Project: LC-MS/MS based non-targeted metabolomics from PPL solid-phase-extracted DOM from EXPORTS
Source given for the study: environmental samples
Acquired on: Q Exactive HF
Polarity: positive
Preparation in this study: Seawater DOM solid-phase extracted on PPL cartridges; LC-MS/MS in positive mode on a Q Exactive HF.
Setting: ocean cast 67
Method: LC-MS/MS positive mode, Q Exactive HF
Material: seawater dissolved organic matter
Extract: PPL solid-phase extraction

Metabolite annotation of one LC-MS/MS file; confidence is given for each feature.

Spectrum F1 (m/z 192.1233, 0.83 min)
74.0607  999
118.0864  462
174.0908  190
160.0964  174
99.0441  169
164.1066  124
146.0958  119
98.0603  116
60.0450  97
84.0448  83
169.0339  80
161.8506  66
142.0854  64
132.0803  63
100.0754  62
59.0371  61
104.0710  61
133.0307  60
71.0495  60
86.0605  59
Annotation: The ion is C8H18NO4+.
Peak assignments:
  60.0450 C2H6NO+
  71.0495 C4H7O+
  74.0607 C3H8NO+
  84.0448 C4H6NO+
  86.0605 C4H8NO+
  98.0603 C5H8NO+ loss of C3H10O3
  99.0441 C5H7O2+ loss of C3H11NO2
  100.0754 C5H10NO+ loss of C3H8O3
  104.0710 C4H10NO2+ loss of C4H8O2
  118.0864 C5H12NO2+ loss of C3H6O2
  160.0964 C7H14NO3+ loss of CH4O
Ranked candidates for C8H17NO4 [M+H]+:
  5-amino-4,6-dimethoxy-2-methyloxan-3-ol, COC1OC(C)C(O)C(OC)C1N 9%
  4-amino-2-methoxy-4,6-dimethyloxane-3,5-diol, COC1OC(C)C(O)C(C)(N)C1O (in silico) 7%
  5-amino-2,3-dimethoxy-6-methyloxan-4-ol, COC1OC(C)C(N)C(O)C1OC 6%
  2-methoxy-6-methyl-4-(methylamino)oxane-3,5-diol, CNC1C(O)C(C)OC(OC)C1O (in silico) 3%
  not listed 75%

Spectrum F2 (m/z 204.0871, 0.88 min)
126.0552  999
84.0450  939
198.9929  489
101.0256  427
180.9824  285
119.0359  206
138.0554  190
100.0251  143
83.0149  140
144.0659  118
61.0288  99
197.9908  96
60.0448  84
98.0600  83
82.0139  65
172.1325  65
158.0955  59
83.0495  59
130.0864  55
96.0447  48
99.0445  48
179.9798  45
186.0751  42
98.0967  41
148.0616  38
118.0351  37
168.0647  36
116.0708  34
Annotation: The ion is C8H14NO5+. Possibly formed in the source.
Peak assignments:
  60.0448 C2H6NO+
  61.0288 C2H5O2+
  83.0495 C5H7O+
  84.0450 C4H6NO+
  96.0447 C5H6NO+
  98.0600 C5H8NO+
  98.0967 C6H12N+
  99.0445 C5H7O2+
  126.0552 C6H8NO2+ loss of C2H6O3
  130.0864 C6H12NO2+ loss of C2H2O3
  138.0554 C7H8NO2+ loss of CH6O3
  144.0659 C6H10NO3+ loss of C2H4O2

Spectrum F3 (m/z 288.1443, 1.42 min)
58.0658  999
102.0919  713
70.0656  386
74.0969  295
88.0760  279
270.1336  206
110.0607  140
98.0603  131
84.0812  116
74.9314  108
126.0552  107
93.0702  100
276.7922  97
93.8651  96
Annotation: The ion is C13H22NO6+.
Peak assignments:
  58.0658 C3H8N+
  70.0656 C4H8N+
  74.0969 C4H12N+
  84.0812 C5H10N+
  88.0760 C4H10NO+
  93.0702 C7H9+
  98.0603 C5H8NO+
  102.0919 C5H12NO+
  110.0607 C6H8NO+
  126.0552 C6H8NO2+
  270.1336 C13H20NO5+ loss of H2O

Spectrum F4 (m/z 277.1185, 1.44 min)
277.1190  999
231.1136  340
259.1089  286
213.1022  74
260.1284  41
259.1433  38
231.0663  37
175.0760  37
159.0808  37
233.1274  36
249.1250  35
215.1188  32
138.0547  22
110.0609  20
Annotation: The ion is C14H17N2O4+.
Peak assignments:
  110.0609 C6H8NO+
  138.0547 C7H8NO2+
  159.0808 C11H11O+
  175.0760 C11H11O2+
  213.1022 C13H13N2O+ loss of CH2O2 + H2O
  215.1188 C13H15N2O+ loss of CH2O3
  231.0663 C13H11O4+ loss of CH6N2
  231.1136 C13H15N2O2+ loss of CH2O2
  249.1250 C13H17N2O3+ loss of CO
  259.1089 C14H15N2O3+ loss of H2O
  277.1190 C14H17N2O4+ (precursor)

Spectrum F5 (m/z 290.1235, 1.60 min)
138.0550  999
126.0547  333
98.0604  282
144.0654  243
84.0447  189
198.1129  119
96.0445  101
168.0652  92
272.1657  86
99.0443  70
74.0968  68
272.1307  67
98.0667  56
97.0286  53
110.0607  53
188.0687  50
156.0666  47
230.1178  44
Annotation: The ion is C12H20NO7+.
Peak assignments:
  74.0968 C4H12N+
  84.0447 C4H6NO+
  96.0445 C5H6NO+
  97.0286 C5H5O2+
  98.0604 C5H8NO+
  99.0443 C5H7O2+
  110.0607 C6H8NO+
  126.0547 C6H8NO2+
  138.0550 C7H8NO2+
  144.0654 C6H10NO3+
  156.0666 C7H10NO3+
  168.0652 C8H10NO3+
  198.1129 C10H16NO3+ loss of C2H4O4
Ranked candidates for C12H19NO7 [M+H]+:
  C=C(C)C(=O)OC1OC(CO)C(O)C(O)C1NC(C)=O 13%
  CC(=O)N(C(=O)C1CC1)C1C(O)OC(CO)C(O)C1O (in silico) 4%
  C=C(C)C(=O)OCC1OC(O)C(NC(C)=O)C(O)C1O 3%
  not listed 80%

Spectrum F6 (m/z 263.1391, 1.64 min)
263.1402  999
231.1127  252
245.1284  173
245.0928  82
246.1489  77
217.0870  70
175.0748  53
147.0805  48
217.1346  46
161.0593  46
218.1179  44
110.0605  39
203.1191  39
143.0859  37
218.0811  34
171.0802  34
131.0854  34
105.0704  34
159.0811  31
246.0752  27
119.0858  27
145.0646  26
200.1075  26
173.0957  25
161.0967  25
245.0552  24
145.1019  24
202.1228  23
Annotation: The ion is C14H19N2O3+.
Peak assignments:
  105.0704 C8H9+
  110.0605 C6H8NO+
  119.0858 C9H11+
  131.0854 C10H11+
  143.0859 C11H11+
  145.0646 C10H9O+
  145.1019 C11H13+
  147.0805 C10H11O+
  159.0811 C11H11O+
  161.0593 C10H9O2+
  161.0967 C11H13O+
  171.0802 C12H11O+ loss of C2H8N2O2
  173.0957 C12H13O+ loss of C2H6N2O2
  200.1075 C13H14NO+ loss of CH5NO2
  202.1228 C13H16NO+ loss of CH3NO2
  203.1191 C12H15N2O+ loss of C2H4O2
  217.0870 C13H13O3+ loss of CH6N2
  217.1346 C13H17N2O+ loss of CH2O2
  218.0811 C12H12NO3+ loss of C2H7N
  218.1179 C13H16NO2+ loss of CH3NO
  231.1127 C13H15N2O2+ loss of CH4O
  245.1284 C14H17N2O2+ loss of H2O
  263.1402 C14H19N2O3+ (precursor)

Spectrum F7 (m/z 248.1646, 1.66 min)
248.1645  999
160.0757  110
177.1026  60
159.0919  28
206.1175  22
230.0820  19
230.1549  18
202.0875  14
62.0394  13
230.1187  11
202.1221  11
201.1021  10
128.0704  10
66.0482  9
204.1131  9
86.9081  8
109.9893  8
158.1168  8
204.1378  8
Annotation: The ion is C15H22NO2+.
Peak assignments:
  128.0704 C6H10NO2+
  160.0757 C10H10NO+ loss of C5H12O
  206.1175 C12H16NO2+ loss of C3H6
  230.1549 C15H20NO+ loss of H2O
  248.1645 C15H22NO2+ (precursor)
Ranked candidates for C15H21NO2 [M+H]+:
  Ketobemidone, CCC(=O)C1(c2cccc(O)c2)CCN(C)CC1 18%
  Naxagolide, CCCN1CCOC2c3cc(O)ccc3CCC21 3%
  not listed 79%

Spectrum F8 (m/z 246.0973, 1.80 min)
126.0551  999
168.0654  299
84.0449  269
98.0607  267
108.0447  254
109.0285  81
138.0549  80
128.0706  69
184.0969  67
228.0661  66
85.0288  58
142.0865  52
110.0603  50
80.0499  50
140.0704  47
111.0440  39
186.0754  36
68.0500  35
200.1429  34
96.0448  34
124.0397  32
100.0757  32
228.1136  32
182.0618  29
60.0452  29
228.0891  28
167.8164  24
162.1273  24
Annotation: The ion is C10H16NO6+.
Peak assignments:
  80.0499 C5H6N+
  84.0449 C4H6NO+
  85.0288 C4H5O2+
  98.0607 C5H8NO+
  108.0447 C6H6NO+
  109.0285 C6H5O2+
  110.0603 C6H8NO+
  126.0551 C6H8NO2+
  128.0706 C6H10NO2+
  138.0549 C7H8NO2+
  140.0704 C7H10NO2+
  142.0865 C7H12NO2+
  168.0654 C8H10NO3+ loss of C2H6O3
  184.0969 C9H14NO3+ loss of CH2O3

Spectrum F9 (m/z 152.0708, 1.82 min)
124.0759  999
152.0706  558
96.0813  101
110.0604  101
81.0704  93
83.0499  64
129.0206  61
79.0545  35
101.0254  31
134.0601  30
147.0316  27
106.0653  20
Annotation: The ion is C8H10NO2+.
Peak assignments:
  81.0704 C6H9+ loss of C2HNO2
  83.0499 C5H7O+ loss of C3H3NO
  96.0813 C6H10N+ loss of C2O2
  110.0604 C6H8NO+ loss of C2H2O
  124.0759 C7H10NO+ loss of CO
  152.0706 C8H10NO2+ (precursor)

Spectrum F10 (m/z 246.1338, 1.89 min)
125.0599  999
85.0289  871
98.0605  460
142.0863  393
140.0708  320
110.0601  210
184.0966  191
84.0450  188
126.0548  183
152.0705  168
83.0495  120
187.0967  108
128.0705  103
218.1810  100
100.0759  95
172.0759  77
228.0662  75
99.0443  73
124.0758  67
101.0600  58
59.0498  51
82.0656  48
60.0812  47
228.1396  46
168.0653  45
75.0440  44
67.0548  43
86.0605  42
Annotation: [M+H]+ of CAR 4:1;O, C11H19NO5 (rule-based lipid annotation). The places of the oxygens and of any double bond are not determined.
Peak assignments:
  59.0498 C3H7O+
  60.0812 C3H10N+
  67.0548 C5H7+
  75.0440 C3H7O2+
  82.0656 C5H8N+
  83.0495 C5H7O+
  84.0450 C4H6NO+
  85.0289 C4H5O2+
  86.0605 C4H8NO+
  98.0605 C5H8NO+
  99.0443 C5H7O2+
  100.0759 C5H10NO+
  101.0600 C5H9O2+
  110.0601 C6H8NO+
  124.0758 C7H10NO+
  125.0599 C7H9O2+
  126.0548 C6H8NO2+
  128.0705 C6H10NO2+
  140.0708 C7H10NO2+
  142.0863 C7H12NO2+
  152.0705 C8H10NO2+ loss of C3H10O3
  168.0653 C8H10NO3+ loss of C3H10O2
  184.0966 C9H14NO3+ loss of C2H6O2
  187.0967 C9H15O4+ loss of C2H5NO

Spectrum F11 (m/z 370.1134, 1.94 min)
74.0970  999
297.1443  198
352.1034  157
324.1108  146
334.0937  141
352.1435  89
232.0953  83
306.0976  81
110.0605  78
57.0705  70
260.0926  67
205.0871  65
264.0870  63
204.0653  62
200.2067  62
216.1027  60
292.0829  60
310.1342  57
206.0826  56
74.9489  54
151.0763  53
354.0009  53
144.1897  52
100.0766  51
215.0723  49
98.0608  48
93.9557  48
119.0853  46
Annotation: C16H20NO9+; most likely C16H19NO9 as [M+H]+. No structure assigned.
Peak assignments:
  57.0705 C4H9+
  74.0970 C4H12N+
  98.0608 C5H8NO+
  100.0766 C5H10NO+
  110.0605 C6H8NO+
  119.0853 C9H11+
  151.0763 C9H11O2+
  204.0653 C11H10NO3+
  205.0871 C12H13O3+
  206.0826 C11H12NO3+
  216.1027 C13H14NO2+
  260.0926 C14H14NO4+
  264.0870 C13H14NO5+
  292.0829 C14H14NO6+ loss of C2H6O3
  306.0976 C15H16NO6+ loss of CH2O2 + H2O
  334.0937 C16H16NO7+ loss of 2 H2O
  352.1034 C16H18NO8+ loss of H2O

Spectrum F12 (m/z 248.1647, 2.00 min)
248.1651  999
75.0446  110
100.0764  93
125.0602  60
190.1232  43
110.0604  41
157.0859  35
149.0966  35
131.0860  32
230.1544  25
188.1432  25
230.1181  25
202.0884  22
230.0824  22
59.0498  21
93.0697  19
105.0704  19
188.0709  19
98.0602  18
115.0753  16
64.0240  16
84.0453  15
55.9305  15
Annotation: The ion is C15H22NO2+.
Peak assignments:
  59.0498 C3H7O+
  75.0446 C3H7O2+
  84.0453 C4H6NO+
  93.0697 C7H9+
  98.0602 C5H8NO+
  100.0764 C5H10NO+
  105.0704 C8H9+
  110.0604 C6H8NO+
  115.0753 C6H11O2+
  125.0602 C7H9O2+
  131.0860 C10H11+
  149.0966 C10H13O+ loss of C5H9NO
  188.1432 C13H18N+ loss of C2H4O2
  190.1232 C12H16NO+ loss of C3H6O
  230.1544 C15H20NO+ loss of H2O
  248.1651 C15H22NO2+ (precursor)

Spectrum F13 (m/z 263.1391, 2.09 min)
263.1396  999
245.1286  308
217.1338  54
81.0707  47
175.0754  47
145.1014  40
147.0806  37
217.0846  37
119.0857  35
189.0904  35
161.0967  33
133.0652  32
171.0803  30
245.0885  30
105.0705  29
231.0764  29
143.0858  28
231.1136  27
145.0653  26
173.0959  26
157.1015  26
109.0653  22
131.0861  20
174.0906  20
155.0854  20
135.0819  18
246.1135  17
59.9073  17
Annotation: The ion is C14H19N2O3+.
Peak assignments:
  81.0707 C6H9+
  105.0705 C8H9+
  109.0653 C7H9O+
  119.0857 C9H11+
  131.0861 C10H11+
  133.0652 C9H9O+
  143.0858 C11H11+
  145.0653 C10H9O+
  145.1014 C11H13+
  147.0806 C10H11O+
  155.0854 C12H11+
  157.1015 C12H13+
  161.0967 C11H13O+
  171.0803 C12H11O+ loss of C2H8N2O2
  173.0959 C12H13O+ loss of C2H6N2O2
  175.0754 C11H11O2+ loss of C3H8N2O
  217.1338 C13H17N2O+ loss of CH2O2
  231.1136 C13H15N2O2+ loss of CH4O
  245.1286 C14H17N2O2+ loss of H2O
  246.1135 C14H16NO3+ loss of NH3
  263.1396 C14H19N2O3+ (precursor)

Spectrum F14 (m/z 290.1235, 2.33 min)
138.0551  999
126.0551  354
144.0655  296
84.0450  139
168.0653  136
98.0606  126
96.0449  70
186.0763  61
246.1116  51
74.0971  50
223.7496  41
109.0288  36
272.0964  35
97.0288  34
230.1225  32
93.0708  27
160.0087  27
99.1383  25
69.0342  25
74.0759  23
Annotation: The ion is C12H20NO7+.
Peak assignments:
  74.0971 C4H12N+
  84.0450 C4H6NO+
  96.0449 C5H6NO+
  98.0606 C5H8NO+
  126.0551 C6H8NO2+
  138.0551 C7H8NO2+
  144.0655 C6H10NO3+
  168.0653 C8H10NO3+
  186.0763 C8H12NO4+
Ranked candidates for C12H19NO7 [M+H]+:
  C=C(C)C(=O)OC1OC(CO)C(O)C(O)C1NC(C)=O 13%
  CC(=O)N(C(=O)C1CC1)C1C(O)OC(CO)C(O)C1O (in silico) 4%
  C=C(C)C(=O)OCC1OC(O)C(NC(C)=O)C(O)C1O 3%
  not listed 80%

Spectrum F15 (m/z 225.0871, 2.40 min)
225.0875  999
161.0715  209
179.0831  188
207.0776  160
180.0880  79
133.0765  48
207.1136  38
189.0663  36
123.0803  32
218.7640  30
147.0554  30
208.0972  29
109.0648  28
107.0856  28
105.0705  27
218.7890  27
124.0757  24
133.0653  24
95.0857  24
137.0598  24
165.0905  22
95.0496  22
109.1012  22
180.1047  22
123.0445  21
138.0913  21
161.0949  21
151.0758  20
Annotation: The ion is C10H13N2O4+.
Peak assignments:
  95.0496 C6H7O+
  95.0857 C7H11+
  105.0705 C8H9+
  107.0856 C8H11+
  109.0648 C7H9O+
  109.1012 C8H13+
  123.0445 C7H7O2+
  123.0803 C8H11O+
  124.0757 C7H10NO+
  133.0653 C9H9O+ loss of CH4N2O3
  133.0765 C8H9N2+ loss of C2H4O4
  137.0598 C8H9O2+ loss of C2H4N2O2
  138.0913 C8H12NO+ loss of C2HNO3
  147.0554 C8H7N2O+ loss of C2H6O3
  151.0758 C9H11O2+ loss of CH2N2O2
  161.0715 C9H9N2O+ loss of CH2O2 + H2O
  179.0831 C9H11N2O2+ loss of CH2O2
  189.0663 C10H9N2O2+ loss of 2 H2O
  207.0776 C10H11N2O3+ loss of H2O
  225.0875 C10H13N2O4+ (precursor)
Ranked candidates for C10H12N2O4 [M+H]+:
  3-[5-(2-carboxyethyl)pyrazin-2-yl]propanoic acid, O=C(O)CCc1cnc(CCC(=O)O)cn1 21%
  not listed 79%

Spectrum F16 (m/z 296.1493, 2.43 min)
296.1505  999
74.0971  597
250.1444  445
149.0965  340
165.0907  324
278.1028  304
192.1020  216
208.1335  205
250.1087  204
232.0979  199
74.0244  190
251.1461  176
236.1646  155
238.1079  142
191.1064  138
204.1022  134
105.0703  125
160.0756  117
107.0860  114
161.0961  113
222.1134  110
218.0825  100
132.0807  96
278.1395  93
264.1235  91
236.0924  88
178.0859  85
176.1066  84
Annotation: C15H22NO5+; most likely C15H21NO5 as [M+H]+. No structure assigned.
Peak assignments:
  74.0244 C2H4NO2+
  74.0971 C4H12N+
  105.0703 C8H9+
  107.0860 C8H11+
  132.0807 C9H10N+
  149.0965 C10H13O+
  160.0756 C10H10NO+
  161.0961 C11H13O+
  165.0907 C10H13O2+
  178.0859 C10H12NO2+
  191.1064 C12H15O2+
  192.1020 C11H14NO2+
  204.1022 C12H14NO2+ loss of C3H8O3
  208.1335 C12H18NO2+ loss of C3H4O3
  218.0825 C12H12NO3+ loss of C3H10O2
  222.1134 C12H16NO3+ loss of C3H6O2
  232.0979 C13H14NO3+ loss of C2H8O2
  236.0924 C12H14NO4+ loss of C3H8O
  238.1079 C12H16NO4+ loss of C3H6O
  250.1087 C13H16NO4+ loss of C2H6O
  250.1444 C14H20NO3+ loss of CH2O2
  264.1235 C14H18NO4+ loss of CH4O
  278.1395 C15H20NO4+ loss of H2O
  296.1505 C15H22NO5+ (precursor)

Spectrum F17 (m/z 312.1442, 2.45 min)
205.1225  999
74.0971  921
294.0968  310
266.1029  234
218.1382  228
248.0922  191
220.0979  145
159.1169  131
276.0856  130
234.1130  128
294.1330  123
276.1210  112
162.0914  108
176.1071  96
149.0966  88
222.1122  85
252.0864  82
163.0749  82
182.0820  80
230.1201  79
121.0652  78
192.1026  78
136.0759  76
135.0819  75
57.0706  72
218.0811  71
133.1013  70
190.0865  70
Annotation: The ion is C15H22NO6+.
Peak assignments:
  57.0706 C4H9+
  74.0971 C4H12N+
  121.0652 C8H9O+
  133.1013 C10H13+
  135.0819 C9H11O+
  136.0759 C8H10NO+
  149.0966 C10H13O+
  159.1169 C12H15+
  162.0914 C10H12NO+
  163.0749 C10H11O2+
  176.1071 C11H14NO+
  182.0820 C9H12NO3+
  190.0865 C11H12NO2+
  192.1026 C11H14NO2+
  205.1225 C13H17O2+
  218.0811 C12H12NO3+ loss of C3H10O3
  220.0979 C12H14NO3+ loss of C3H8O3
  234.1130 C13H16NO3+ loss of C2H6O3
  248.0922 C13H14NO4+ loss of C2H8O2
  266.1029 C13H16NO5+ loss of C2H6O
Ranked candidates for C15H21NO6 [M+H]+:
  Domoic acid, CC(=CC=CC(C)C(=O)O)C1CNC(C(=O)O)C1CC(=O)O 9%
  CC(C)CC(NC(Cc1ccc(O)c(O)c1)C(=O)O)C(=O)O 6%
  O=C(O)CC(C(=O)O)N(C(=O)C1CCCCC1)C(=O)C1CC1 (in silico) 3%
  not listed 82%

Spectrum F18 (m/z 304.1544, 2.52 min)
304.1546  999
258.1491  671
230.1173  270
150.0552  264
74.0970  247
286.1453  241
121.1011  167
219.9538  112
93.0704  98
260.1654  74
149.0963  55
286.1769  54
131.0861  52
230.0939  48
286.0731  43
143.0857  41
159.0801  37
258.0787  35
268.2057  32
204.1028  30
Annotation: C17H22NO4+; most likely C17H21NO4 as [M+H]+. No structure assigned.
Peak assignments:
  74.0970 C4H12N+
  93.0704 C7H9+
  121.1011 C9H13+
  131.0861 C10H11+
  143.0857 C11H11+
  149.0963 C10H13O+
  150.0552 C8H8NO2+
  159.0801 C11H11O+
  204.1028 C12H14NO2+
  258.1491 C16H20NO2+ loss of CH2O2
  260.1654 C16H22NO2+ loss of CO2
  286.1453 C17H20NO3+ loss of H2O
  304.1546 C17H22NO4+ (precursor)

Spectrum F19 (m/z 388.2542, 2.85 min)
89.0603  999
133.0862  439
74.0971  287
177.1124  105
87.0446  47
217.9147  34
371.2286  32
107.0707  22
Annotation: The ion is C16H38NO9+.
Peak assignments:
  87.0446 C4H7O2+
  89.0603 C4H9O2+
  133.0862 C6H13O3+
  177.1124 C8H17O4+

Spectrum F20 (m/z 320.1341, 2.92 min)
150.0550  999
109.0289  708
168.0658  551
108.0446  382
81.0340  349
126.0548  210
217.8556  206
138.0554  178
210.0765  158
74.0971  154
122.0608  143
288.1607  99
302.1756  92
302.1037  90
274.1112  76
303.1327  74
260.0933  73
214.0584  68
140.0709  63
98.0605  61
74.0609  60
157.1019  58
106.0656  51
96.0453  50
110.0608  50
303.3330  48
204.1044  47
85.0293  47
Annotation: C13H22NO8+; most likely C13H21NO8 as [M+H]+. No structure assigned.
Peak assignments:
  74.0609 C3H8NO+
  74.0971 C4H12N+
  81.0340 C5H5O+
  85.0293 C4H5O2+
  96.0453 C5H6NO+
  98.0605 C5H8NO+
  106.0656 C7H8N+
  108.0446 C6H6NO+
  109.0289 C6H5O2+
  110.0608 C6H8NO+
  122.0608 C7H8NO+
  126.0548 C6H8NO2+
  138.0554 C7H8NO2+
  140.0709 C7H10NO2+
  150.0550 C8H8NO2+
  157.1019 C12H13+
  168.0658 C8H10NO3+
  210.0765 C10H12NO4+
Ranked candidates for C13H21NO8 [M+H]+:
  COC1C(NC(C)=O)C(O)OC(COC(C)=O)C1OC(C)=O 10%
  COC1OC(COC(C)=O)C(OC(C)=O)C(O)C1NC(C)=O (in silico) 7%
  COC1C(COC(C)=O)OC(O)C(NC(C)=O)C1OC(C)=O 6%
  COCC1OC(O)C(NC(C)=O)C(OC(C)=O)C1OC(C)=O 5%
  not listed 72%

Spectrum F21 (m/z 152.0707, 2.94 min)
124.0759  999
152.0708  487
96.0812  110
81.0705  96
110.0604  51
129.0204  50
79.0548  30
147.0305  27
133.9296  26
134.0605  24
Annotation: The ion is C8H10NO2+.
Peak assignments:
  81.0705 C6H9+ loss of C2HNO2
  96.0812 C6H10N+ loss of C2O2
  110.0604 C6H8NO+ loss of C2H2O
  124.0759 C7H10NO+ loss of CO
  152.0708 C8H10NO2+ (precursor)

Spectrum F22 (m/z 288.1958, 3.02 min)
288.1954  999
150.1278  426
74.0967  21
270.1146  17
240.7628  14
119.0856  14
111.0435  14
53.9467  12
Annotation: The ion is C18H26NO2+.
Peak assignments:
  74.0967 C4H12N+
  150.1278 C10H16N+
  288.1954 C18H26NO2+ (precursor)
